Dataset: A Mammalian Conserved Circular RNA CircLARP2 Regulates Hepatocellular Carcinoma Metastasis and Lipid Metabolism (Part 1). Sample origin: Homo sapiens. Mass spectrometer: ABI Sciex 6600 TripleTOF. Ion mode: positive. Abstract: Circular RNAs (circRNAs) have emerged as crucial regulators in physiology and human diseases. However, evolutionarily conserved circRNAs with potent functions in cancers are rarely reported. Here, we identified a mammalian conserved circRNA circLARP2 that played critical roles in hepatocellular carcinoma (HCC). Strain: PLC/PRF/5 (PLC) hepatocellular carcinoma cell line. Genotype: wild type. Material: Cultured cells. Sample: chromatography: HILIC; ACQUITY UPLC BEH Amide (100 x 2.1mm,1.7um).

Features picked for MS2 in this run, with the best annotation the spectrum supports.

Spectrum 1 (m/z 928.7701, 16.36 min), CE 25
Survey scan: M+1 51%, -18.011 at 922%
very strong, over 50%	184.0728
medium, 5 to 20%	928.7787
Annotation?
[M+H]+ of PC 46:1, C54H106NO8P.
Assigned peaks: 928.7787 = precursor | 184.0728 = C5H15NO4P+

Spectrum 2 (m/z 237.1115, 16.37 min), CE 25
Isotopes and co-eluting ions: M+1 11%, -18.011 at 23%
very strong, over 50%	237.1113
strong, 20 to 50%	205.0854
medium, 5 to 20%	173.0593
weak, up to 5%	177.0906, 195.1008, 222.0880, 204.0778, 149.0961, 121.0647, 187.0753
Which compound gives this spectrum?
Ion formula C13H17O4+; adduct and structure open. Class: Benzopyrans.
Assigned peaks: 237.1113 = precursor | 205.0854 = C12H13O3+ | 195.1008 = C11H15O3+ | 187.0753 = C12H11O2+ | 177.0906 = C11H13O2+ | 173.0593 = C11H9O2+ | 149.0961 = C10H13O+ | 121.0647 = C8H9O+

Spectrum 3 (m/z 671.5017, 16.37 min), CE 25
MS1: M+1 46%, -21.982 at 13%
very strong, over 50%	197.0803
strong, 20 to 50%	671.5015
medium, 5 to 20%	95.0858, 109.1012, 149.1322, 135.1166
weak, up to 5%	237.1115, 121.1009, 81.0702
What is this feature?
Formula only (level 4): C45H66O4, [M+H]+.
Assigned peaks: 671.5015 = precursor | 237.1115 = C13H17O4+ | 197.0803 = C10H13O4+ | 149.1322 = C11H17+ | 135.1166 = C10H15+ | 121.1009 = C9H13+ | 109.1012 = C8H13+ | 95.0858 = C7H11+ | 81.0702 = C6H9+

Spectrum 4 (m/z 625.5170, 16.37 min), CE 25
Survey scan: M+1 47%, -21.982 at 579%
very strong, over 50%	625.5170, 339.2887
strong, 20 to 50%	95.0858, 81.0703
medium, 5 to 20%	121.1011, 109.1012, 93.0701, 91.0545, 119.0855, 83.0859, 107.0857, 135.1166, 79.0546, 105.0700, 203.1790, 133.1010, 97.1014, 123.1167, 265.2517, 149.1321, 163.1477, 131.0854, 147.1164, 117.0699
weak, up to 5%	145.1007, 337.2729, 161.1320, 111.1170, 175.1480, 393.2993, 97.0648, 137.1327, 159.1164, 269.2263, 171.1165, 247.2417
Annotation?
C41H69O4+; most likely C41H70O5 as [M+H-H2O]+. No structure assigned. Class: Glycerolipids.
Assigned peaks: 625.5170 = precursor | 393.2993 = C24H41O4+ | 339.2887 = C21H39O3+ | 337.2729 = C21H37O3+ | 269.2263 = C20H29+ | 265.2517 = C18H33O+ | 247.2417 = C18H31+ | 203.1790 = C15H23+ | 175.1480 = C13H19+ | 171.1165 = C13H15+ | 163.1477 = C12H19+ | 161.1320 = C12H17+ | 159.1164 = C12H15+ | 149.1321 = C11H17+ | 147.1164 = C11H15+ | 145.1007 = C11H13+ | 137.1327 = C10H17+ | 135.1166 = C10H15+ | 133.1010 = C10H13+ | 131.0854 = C10H11+ | 123.1167 = C9H15+ | 121.1011 = C9H13+ | 119.0855 = C9H11+ | 117.0699 = C9H9+ | 111.1170 = C8H15+ | 109.1012 = C8H13+ | 107.0857 = C8H11+ | 105.0700 = C8H9+ | 97.1014 = C7H13+ | 97.0648 = C6H9O+ | 95.0858 = C7H11+ | 93.0701 = C7H9+ | 91.0545 = C7H7+ | 83.0859 = C6H11+ | 81.0703 = C6H9+ | 79.0546 = C6H7+

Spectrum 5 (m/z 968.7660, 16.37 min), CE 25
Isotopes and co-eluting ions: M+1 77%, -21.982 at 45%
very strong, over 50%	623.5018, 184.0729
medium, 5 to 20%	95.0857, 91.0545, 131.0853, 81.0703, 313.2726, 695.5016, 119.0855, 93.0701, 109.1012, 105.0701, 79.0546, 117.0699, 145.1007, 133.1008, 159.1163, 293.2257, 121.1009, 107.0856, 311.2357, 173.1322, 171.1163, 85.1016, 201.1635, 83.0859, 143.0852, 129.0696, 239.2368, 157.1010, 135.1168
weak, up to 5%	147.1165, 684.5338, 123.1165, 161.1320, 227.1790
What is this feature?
[M+NH4]+ of TG 60:12, C63H98O6 (rule-based lipid annotation).
Assigned peaks: 695.5016 = C47H67O4+ | 684.5338 = C46H70NO3+ | 623.5018 = C41H67O4+ | 293.2257 = C22H29+ | 239.2368 = C16H31O+ | 227.1790 = C17H23+ | 201.1635 = C15H21+ | 173.1322 = C13H17+ | 171.1163 = C13H15+ | 161.1320 = C12H17+ | 159.1163 = C12H15+ | 157.1010 = C12H13+ | 147.1165 = C11H15+ | 145.1007 = C11H13+ | 143.0852 = C11H11+ | 135.1168 = C10H15+ | 133.1008 = C10H13+ | 131.0853 = C10H11+ | 129.0696 = C10H9+ | 123.1165 = C9H15+ | 121.1009 = C9H13+ | 119.0855 = C9H11+ | 117.0699 = C9H9+ | 109.1012 = C8H13+ | 107.0856 = C8H11+ | 105.0701 = C8H9+ | 95.0857 = C7H11+ | 93.0701 = C7H9+ | 91.0545 = C7H7+ | 85.1016 = C6H13+ | 83.0859 = C6H11+ | 81.0703 = C6H9+ | 79.0546 = C6H7+

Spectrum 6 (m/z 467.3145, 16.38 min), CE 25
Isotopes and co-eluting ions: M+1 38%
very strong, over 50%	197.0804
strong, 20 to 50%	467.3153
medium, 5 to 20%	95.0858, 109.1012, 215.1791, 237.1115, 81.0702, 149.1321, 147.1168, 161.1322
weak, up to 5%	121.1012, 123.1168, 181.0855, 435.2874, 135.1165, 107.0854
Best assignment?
Ion formula probably C30H43O4+.
Assigned peaks: 467.3153 = precursor | 237.1115 = C13H17O4+ | 215.1791 = C16H23+ | 197.0804 = C10H13O4+ | 181.0855 = C10H13O3+ | 161.1322 = C12H17+ | 149.1321 = C11H17+ | 147.1168 = C11H15+ | 135.1165 = C10H15+ | 123.1168 = C9H15+ | 121.1012 = C9H13+ | 109.1012 = C8H13+ | 107.0854 = C8H11+ | 95.0858 = C7H11+ | 81.0702 = C6H9+

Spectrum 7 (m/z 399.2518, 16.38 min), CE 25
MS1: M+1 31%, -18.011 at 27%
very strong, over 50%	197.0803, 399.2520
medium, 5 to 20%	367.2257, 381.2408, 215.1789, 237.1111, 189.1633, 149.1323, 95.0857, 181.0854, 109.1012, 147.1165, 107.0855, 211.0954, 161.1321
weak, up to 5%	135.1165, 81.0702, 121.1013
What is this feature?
Ion formula C25H35O4+; adduct and structure open.
Assigned peaks: 399.2520 = precursor | 367.2257 = C24H31O3+ | 215.1789 = C16H23+ | 197.0803 = C10H13O4+ | 189.1633 = C14H21+ | 181.0854 = C10H13O3+ | 161.1321 = C12H17+ | 149.1323 = C11H17+ | 147.1165 = C11H15+ | 135.1165 = C10H15+ | 121.1013 = C9H13+ | 109.1012 = C8H13+ | 107.0855 = C8H11+ | 95.0857 = C7H11+ | 81.0702 = C6H9+

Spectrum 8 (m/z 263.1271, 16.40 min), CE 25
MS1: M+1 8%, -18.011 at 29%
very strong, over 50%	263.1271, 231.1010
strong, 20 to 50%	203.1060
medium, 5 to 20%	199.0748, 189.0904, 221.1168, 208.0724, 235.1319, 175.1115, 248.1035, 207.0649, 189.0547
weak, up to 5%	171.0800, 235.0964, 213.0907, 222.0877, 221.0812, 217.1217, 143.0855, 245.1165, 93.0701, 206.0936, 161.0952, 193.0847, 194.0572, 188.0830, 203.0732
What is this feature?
Ion formula C15H19O4+; adduct and structure open. Class: Prenol lipids.
Structure candidates for C15H18O4 [M+H]+, most likely first: 0.07 COC1=C(OC)C(=O)C(C2C=CCCC2)=C(C)C1=O | 0.05 C=CC=CC(C)C1=C(C)C(=O)C(OC)=C(OC)C1=O | 0.04 CC=CC=CCC1=C(C)C(=O)C(OC)=C(OC)C1=O | 0.84 none of these
Assigned peaks: 263.1271 = precursor | 245.1165 = C15H17O3+ | 235.0964 = C13H15O4+ | 231.1010 = C14H15O3+ | 221.1168 = C13H17O3+ | 221.0812 = C12H13O4+ | 217.1217 = C14H17O2+ | 213.0907 = C14H13O2+ | 208.0724 = C11H12O4+• | 207.0649 = C11H11O4+ | 203.1060 = C13H15O2+ | 199.0748 = C13H11O2+ | 189.0904 = C12H13O2+ | 189.0547 = C11H9O3+ | 175.1115 = C12H15O+ | 171.0800 = C12H11O+ | 161.0952 = C11H13O+ | 143.0855 = C11H11+ | 93.0701 = C7H9+

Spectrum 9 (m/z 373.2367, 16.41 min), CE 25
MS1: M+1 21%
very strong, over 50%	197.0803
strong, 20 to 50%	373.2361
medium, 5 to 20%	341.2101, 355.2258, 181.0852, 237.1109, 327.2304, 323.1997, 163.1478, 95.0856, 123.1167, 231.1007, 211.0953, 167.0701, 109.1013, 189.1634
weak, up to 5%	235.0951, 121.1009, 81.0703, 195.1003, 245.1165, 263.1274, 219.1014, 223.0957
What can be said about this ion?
Ion formula C23H33O4+; adduct and structure open.
Assigned peaks: 373.2361 = precursor | 355.2258 = C23H31O3+ | 323.1997 = C22H27O2+ | 263.1274 = C15H19O4+ | 245.1165 = C15H17O3+ | 231.1007 = C14H15O3+ | 223.0957 = C12H15O4+ | 219.1014 = C13H15O3+ | 197.0803 = C10H13O4+ | 189.1634 = C14H21+ | 181.0852 = C10H13O3+ | 167.0701 = C9H11O3+ | 163.1478 = C12H19+ | 123.1167 = C9H15+ | 121.1009 = C9H13+ | 109.1013 = C8H13+ | 95.0856 = C7H11+ | 81.0703 = C6H9+

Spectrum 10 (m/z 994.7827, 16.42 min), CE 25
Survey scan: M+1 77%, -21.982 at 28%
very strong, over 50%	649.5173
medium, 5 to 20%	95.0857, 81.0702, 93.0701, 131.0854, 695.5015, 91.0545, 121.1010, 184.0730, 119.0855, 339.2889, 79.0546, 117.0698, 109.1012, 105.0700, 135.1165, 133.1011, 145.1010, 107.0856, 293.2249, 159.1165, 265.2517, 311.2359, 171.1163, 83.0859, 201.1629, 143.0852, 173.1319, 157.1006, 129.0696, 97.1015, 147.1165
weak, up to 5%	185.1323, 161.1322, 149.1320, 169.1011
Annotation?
triacylglycerol; TG 62:13; C65H100O6; [M+NH4]+.
Assigned peaks: 695.5015 = C47H67O4+ | 649.5173 = C43H69O4+ | 339.2889 = C21H39O3+ | 265.2517 = C18H33O+ | 201.1629 = C15H21+ | 185.1323 = C14H17+ | 173.1319 = C13H17+ | 171.1163 = C13H15+ | 169.1011 = C13H13+ | 161.1322 = C12H17+ | 159.1165 = C12H15+ | 157.1006 = C12H13+ | 149.1320 = C11H17+ | 147.1165 = C11H15+ | 145.1010 = C11H13+ | 143.0852 = C11H11+ | 135.1165 = C10H15+ | 133.1011 = C10H13+ | 131.0854 = C10H11+ | 129.0696 = C10H9+ | 121.1010 = C9H13+ | 119.0855 = C9H11+ | 117.0698 = C9H9+ | 109.1012 = C8H13+ | 107.0856 = C8H11+ | 105.0700 = C8H9+ | 97.1015 = C7H13+ | 95.0857 = C7H11+ | 93.0701 = C7H9+ | 91.0545 = C7H7+ | 83.0859 = C6H11+ | 81.0702 = C6H9+ | 79.0546 = C6H7+

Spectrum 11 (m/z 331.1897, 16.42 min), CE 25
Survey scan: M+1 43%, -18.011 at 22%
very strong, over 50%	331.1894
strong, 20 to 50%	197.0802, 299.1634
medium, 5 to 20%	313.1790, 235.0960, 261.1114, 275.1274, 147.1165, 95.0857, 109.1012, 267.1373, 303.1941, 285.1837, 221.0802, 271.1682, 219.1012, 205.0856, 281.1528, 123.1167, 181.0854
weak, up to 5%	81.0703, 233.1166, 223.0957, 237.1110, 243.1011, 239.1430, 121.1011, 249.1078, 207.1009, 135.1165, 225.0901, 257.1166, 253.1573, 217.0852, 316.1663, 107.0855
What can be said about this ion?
Ion formula C20H27O4+; adduct and structure open.
Assigned peaks: 331.1894 = precursor | 313.1790 = C20H25O3+ | 299.1634 = C19H23O3+ | 281.1528 = C19H21O2+ | 275.1274 = C16H19O4+ | 267.1373 = C18H19O2+ | 261.1114 = C15H17O4+ | 257.1166 = C16H17O3+ | 243.1011 = C15H15O3+ | 239.1430 = C17H19O+ | 235.0960 = C13H15O4+ | 233.1166 = C14H17O3+ | 223.0957 = C12H15O4+ | 221.0802 = C12H13O4+ | 219.1012 = C13H15O3+ | 217.0852 = C13H13O3+ | 207.1009 = C12H15O3+ | 205.0856 = C12H13O3+ | 197.0802 = C10H13O4+ | 181.0854 = C10H13O3+ | 147.1165 = C11H15+ | 135.1165 = C10H15+ | 123.1167 = C9H15+ | 121.1011 = C9H13+ | 109.1012 = C8H13+ | 107.0855 = C8H11+ | 95.0857 = C7H11+ | 81.0703 = C6H9+

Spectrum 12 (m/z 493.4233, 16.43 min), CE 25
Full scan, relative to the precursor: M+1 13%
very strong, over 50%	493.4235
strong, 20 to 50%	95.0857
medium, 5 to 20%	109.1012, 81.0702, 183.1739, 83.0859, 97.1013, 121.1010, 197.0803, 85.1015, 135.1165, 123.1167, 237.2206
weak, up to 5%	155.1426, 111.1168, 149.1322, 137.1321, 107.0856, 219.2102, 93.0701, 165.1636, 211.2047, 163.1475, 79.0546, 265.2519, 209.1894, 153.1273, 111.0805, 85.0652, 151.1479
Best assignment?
Ion formula C31H57O4+; adduct and structure open. Class: Glycerolipids.
Assigned peaks: 493.4235 = precursor | 265.2519 = C18H33O+ | 237.2206 = C16H29O+ | 219.2102 = C16H27+ | 209.1894 = C14H25O+ | 197.0803 = C10H13O4+ | 183.1739 = C12H23O+ | 165.1636 = C12H21+ | 163.1475 = C12H19+ | 155.1426 = C10H19O+ | 153.1273 = C10H17O+ | 151.1479 = C11H19+ | 149.1322 = C11H17+ | 137.1321 = C10H17+ | 135.1165 = C10H15+ | 123.1167 = C9H15+ | 121.1010 = C9H13+ | 111.1168 = C8H15+ | 111.0805 = C7H11O+ | 109.1012 = C8H13+ | 107.0856 = C8H11+ | 97.1013 = C7H13+ | 95.0857 = C7H11+ | 93.0701 = C7H9+ | 85.1015 = C6H13+ | 85.0652 = C5H9O+ | 83.0859 = C6H11+ | 81.0702 = C6H9+ | 79.0546 = C6H7+

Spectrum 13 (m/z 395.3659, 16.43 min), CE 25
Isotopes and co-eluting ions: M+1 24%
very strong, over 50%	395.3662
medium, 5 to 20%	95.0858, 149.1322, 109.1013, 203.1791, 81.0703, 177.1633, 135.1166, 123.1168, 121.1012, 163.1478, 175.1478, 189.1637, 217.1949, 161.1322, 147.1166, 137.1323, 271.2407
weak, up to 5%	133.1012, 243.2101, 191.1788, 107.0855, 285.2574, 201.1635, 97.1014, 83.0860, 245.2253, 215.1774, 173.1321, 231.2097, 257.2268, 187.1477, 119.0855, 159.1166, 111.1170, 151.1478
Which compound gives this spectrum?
Ion formula C29H47+; adduct and structure open. Class: Steroids and steroid derivatives.
Assigned peaks: 395.3662 = precursor | 285.2574 = C21H33+ | 257.2268 = C19H29+ | 243.2101 = C18H27+ | 217.1949 = C16H25+ | 203.1791 = C15H23+ | 201.1635 = C15H21+ | 191.1788 = C14H23+ | 189.1637 = C14H21+ | 187.1477 = C14H19+ | 177.1633 = C13H21+ | 175.1478 = C13H19+ | 173.1321 = C13H17+ | 163.1478 = C12H19+ | 161.1322 = C12H17+ | 159.1166 = C12H15+ | 151.1478 = C11H19+ | 149.1322 = C11H17+ | 147.1166 = C11H15+ | 137.1323 = C10H17+ | 135.1166 = C10H15+ | 133.1012 = C10H13+ | 123.1168 = C9H15+ | 121.1012 = C9H13+ | 119.0855 = C9H11+ | 111.1170 = C8H15+ | 109.1013 = C8H13+ | 107.0855 = C8H11+ | 97.1014 = C7H13+ | 95.0858 = C7H11+ | 83.0860 = C6H11+ | 81.0703 = C6H9+

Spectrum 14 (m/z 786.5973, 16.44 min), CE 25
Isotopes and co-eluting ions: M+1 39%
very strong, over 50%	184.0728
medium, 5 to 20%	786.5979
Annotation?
Lipid: PC 36:2 (C44H84NO8P, [M+H]+).
Assigned peaks: 786.5979 = precursor | 184.0728 = C5H15NO4P+

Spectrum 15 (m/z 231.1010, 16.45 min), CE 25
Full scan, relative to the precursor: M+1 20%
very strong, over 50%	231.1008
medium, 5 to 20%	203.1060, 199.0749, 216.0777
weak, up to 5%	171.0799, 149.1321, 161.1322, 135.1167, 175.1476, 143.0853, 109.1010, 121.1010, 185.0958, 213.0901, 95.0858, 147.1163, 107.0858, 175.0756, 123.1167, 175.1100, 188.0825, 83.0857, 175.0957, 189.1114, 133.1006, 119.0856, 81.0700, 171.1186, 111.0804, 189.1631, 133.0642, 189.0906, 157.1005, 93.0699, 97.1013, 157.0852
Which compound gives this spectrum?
Ion formula C14H15O3+; adduct and structure open.
Assigned peaks: 231.1008 = precursor | 216.0777 = C13H12O3+• | 203.1060 = C13H15O2+ | 199.0749 = C13H11O2+ | 189.0906 = C12H13O2+ | 188.0825 = C12H12O2+• | 185.0958 = C13H13O+ | 175.0756 = C11H11O2+ | 171.0799 = C12H11O+ | 157.1005 = C12H13+ | 147.1163 = C11H15+ | 143.0853 = C11H11+ | 133.1006 = C10H13+ | 133.0642 = C9H9O+ | 119.0856 = C9H11+ | 111.0804 = C7H11O+ | 107.0858 = C8H11+ | 95.0858 = C7H11+ | 93.0699 = C7H9+ | 83.0857 = C6H11+ | 81.0700 = C6H9+

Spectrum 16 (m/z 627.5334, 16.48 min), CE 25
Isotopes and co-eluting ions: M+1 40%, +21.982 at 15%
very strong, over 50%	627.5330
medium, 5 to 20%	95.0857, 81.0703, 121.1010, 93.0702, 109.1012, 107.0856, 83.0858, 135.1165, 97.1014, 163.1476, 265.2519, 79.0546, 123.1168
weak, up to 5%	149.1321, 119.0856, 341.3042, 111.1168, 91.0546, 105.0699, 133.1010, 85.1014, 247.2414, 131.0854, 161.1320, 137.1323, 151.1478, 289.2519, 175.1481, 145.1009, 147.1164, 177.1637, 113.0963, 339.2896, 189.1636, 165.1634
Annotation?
C41H71O4+; most likely C41H72O5 as [M+H-H2O]+. No structure assigned. Class: Glycerolipids.
Assigned peaks: 627.5330 = precursor | 341.3042 = C21H41O3+ | 339.2896 = C21H39O3+ | 289.2519 = C20H33O+ | 265.2519 = C18H33O+ | 247.2414 = C18H31+ | 189.1636 = C14H21+ | 177.1637 = C13H21+ | 175.1481 = C13H19+ | 165.1634 = C12H21+ | 163.1476 = C12H19+ | 161.1320 = C12H17+ | 151.1478 = C11H19+ | 149.1321 = C11H17+ | 147.1164 = C11H15+ | 145.1009 = C11H13+ | 137.1323 = C10H17+ | 135.1165 = C10H15+ | 133.1010 = C10H13+ | 131.0854 = C10H11+ | 123.1168 = C9H15+ | 121.1010 = C9H13+ | 119.0856 = C9H11+ | 113.0963 = C7H13O+ | 111.1168 = C8H15+ | 109.1012 = C8H13+ | 107.0856 = C8H11+ | 105.0699 = C8H9+ | 97.1014 = C7H13+ | 95.0857 = C7H11+ | 93.0702 = C7H9+ | 91.0546 = C7H7+ | 85.1014 = C6H13+ | 83.0858 = C6H11+ | 81.0703 = C6H9+ | 79.0546 = C6H7+

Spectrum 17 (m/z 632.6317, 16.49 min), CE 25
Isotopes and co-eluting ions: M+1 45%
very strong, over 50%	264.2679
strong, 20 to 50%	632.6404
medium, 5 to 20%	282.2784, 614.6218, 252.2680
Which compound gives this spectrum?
ceramide; Cer 18:1;O2/24:0; C42H83NO3; [M+H-H2O]+.
Assigned peaks: 632.6404 = precursor | 614.6218 = C42H80NO+ | 282.2784 = C18H36NO+ | 264.2679 = C18H34N+ | 252.2680 = C17H34N+

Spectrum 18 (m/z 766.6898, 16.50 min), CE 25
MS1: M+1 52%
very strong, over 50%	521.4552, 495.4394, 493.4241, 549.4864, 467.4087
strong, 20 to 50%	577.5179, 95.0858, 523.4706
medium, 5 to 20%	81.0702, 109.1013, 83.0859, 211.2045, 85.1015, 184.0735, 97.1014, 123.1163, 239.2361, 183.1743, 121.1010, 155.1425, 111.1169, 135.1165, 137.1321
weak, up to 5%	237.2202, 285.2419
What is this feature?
[M+NH4]+ of TG 44:1, C47H88O6 (rule-based lipid annotation).
Assigned peaks: 577.5179 = C37H69O4+ | 549.4864 = C35H65O4+ | 523.4706 = C33H63O4+ | 521.4552 = C33H61O4+ | 495.4394 = C31H59O4+ | 493.4241 = C31H57O4+ | 467.4087 = C29H55O4+ | 285.2419 = C17H33O3+ | 239.2361 = C16H31O+ | 183.1743 = C12H23O+ | 155.1425 = C10H19O+ | 137.1321 = C10H17+ | 135.1165 = C10H15+ | 123.1163 = C9H15+ | 121.1010 = C9H13+ | 111.1169 = C8H15+ | 109.1013 = C8H13+ | 97.1014 = C7H13+ | 95.0858 = C7H11+ | 85.1015 = C6H13+ | 83.0859 = C6H11+ | 81.0702 = C6H9+
